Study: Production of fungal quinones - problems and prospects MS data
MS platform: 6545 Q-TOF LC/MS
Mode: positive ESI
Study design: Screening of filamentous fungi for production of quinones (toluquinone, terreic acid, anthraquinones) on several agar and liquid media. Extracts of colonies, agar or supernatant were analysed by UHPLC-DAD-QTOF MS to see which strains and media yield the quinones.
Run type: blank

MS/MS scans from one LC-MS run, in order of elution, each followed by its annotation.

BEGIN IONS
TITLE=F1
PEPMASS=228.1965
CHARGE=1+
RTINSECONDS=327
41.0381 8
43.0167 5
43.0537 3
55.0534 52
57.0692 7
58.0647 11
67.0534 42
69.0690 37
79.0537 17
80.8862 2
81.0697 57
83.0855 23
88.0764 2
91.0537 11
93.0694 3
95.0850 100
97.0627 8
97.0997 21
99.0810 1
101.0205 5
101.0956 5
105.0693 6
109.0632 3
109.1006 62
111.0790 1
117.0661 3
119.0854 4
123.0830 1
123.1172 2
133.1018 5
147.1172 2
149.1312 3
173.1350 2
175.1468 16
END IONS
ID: The ion is C13H26NO2+.

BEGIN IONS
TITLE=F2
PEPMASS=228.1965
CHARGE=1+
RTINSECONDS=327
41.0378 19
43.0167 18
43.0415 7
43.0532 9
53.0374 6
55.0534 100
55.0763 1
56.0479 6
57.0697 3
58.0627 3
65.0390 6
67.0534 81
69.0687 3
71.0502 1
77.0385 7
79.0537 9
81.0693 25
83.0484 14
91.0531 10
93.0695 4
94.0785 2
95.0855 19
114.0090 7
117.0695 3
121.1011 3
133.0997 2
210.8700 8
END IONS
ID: Fragment formulas: 81.0693 C6H9+, 67.0534 C5H7+, 55.0534 C4H7+, 41.0378 C3H5+. The ion is C13H26NO2+.

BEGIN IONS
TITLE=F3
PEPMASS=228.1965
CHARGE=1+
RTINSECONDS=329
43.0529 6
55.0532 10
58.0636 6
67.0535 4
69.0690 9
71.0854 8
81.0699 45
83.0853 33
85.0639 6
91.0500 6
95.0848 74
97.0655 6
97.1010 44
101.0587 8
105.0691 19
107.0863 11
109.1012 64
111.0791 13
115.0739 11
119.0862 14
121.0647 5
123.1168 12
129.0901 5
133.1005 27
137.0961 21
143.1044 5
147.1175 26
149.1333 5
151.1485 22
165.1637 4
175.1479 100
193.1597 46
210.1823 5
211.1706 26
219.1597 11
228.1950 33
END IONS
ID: Peaks explained: 175.1479 C13H19+, 109.1012 C8H13+, 95.0848 C7H11+. The ion is C13H26NO2+.

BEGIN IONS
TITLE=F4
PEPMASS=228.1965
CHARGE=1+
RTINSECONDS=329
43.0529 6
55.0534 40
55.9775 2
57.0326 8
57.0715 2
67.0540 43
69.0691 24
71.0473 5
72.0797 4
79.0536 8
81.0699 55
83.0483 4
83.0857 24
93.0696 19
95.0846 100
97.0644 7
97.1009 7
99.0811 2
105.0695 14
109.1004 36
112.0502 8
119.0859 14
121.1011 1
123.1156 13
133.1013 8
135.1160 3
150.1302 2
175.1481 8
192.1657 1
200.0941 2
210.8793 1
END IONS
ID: The ion is C13H26NO2+.

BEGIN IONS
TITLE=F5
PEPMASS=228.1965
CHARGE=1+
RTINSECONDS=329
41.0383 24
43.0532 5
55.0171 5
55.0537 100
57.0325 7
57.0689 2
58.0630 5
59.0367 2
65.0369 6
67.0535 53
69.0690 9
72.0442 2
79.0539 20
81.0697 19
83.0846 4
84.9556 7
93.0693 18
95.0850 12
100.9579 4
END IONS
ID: The ion is C13H26NO2+.

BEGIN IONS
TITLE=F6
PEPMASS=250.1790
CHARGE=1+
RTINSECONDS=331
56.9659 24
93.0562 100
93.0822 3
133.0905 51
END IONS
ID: The ion is C13H25NNaO2+. This ion alone may not settle the call.

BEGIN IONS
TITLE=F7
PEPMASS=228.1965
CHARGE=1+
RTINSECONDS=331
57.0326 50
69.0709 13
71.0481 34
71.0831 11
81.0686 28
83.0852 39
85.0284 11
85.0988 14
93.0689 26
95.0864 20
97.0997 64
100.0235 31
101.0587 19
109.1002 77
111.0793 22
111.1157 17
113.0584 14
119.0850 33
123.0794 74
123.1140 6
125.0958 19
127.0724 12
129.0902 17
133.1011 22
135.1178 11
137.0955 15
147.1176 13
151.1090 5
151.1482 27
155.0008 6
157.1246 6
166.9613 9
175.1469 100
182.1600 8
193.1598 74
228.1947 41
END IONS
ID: The ion is C13H26NO2+.

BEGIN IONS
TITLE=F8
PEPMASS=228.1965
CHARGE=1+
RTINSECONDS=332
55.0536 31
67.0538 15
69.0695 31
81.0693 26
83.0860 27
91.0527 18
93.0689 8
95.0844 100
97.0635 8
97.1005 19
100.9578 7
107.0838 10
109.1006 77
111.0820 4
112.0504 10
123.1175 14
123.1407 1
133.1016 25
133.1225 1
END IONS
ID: Main product ions: 109.1006 C8H13+, 95.0844 C7H11+. The ion is C13H26NO2+.

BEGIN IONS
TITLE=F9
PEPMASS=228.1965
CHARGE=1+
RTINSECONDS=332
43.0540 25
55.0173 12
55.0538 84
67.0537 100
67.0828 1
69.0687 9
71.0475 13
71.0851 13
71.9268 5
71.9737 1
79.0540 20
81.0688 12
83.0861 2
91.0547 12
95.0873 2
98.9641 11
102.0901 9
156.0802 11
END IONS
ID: Fragment formulas: 81.0688 C6H9+, 79.0540 C6H7+, 71.0851 C5H11+, 67.0537 C5H7+, 55.0538 C4H7+, 43.0540 C3H7+. The ion is C13H26NO2+.

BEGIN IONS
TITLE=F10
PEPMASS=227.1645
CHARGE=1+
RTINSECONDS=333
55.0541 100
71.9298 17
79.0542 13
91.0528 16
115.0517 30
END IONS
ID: The ion is C13H23O3+.

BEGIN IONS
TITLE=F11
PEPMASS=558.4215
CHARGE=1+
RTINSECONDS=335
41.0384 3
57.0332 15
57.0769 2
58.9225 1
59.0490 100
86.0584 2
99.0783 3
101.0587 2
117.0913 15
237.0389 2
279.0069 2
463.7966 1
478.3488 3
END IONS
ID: Assigned ions: 117.0913 C6H13O2+, 59.0490 C3H7O+, 57.0332 C3H5O+. Best structure, with high confidence: PPG (9), CC(O)COC(C)COC(C)COC(C)COC(C)COC(C)COC(C)COC(C)COC(C)CO (C27H56O10, [M+NH4]+).
Possible structures for C27H56O10 [M+NH4]+ (probability): 0.95 PPG (9), CC(O)COC(C)COC(C)COC(C)COC(C)COC(C)COC(C)COC(C)COC(C)CO; 0.05 not listed

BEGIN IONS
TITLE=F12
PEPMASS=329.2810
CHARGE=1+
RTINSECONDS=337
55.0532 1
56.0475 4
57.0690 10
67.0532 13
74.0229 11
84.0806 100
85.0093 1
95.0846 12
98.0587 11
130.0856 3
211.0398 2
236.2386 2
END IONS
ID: C18H37N2O3+; most likely C18H36N2O3 as [M+H]+. No structure assigned.
Possible structures for C18H36N2O3 [M+H]+ (probability): 0.19 Lauroyl Lysine, CCCCCCCCCCCC(=O)NCCCCC(N)C(=O)O; 0.10 Lys-C12:0, CCCCCCCCCCCC(=O)NC(CCCCN)C(=O)O; 0.71 not listed
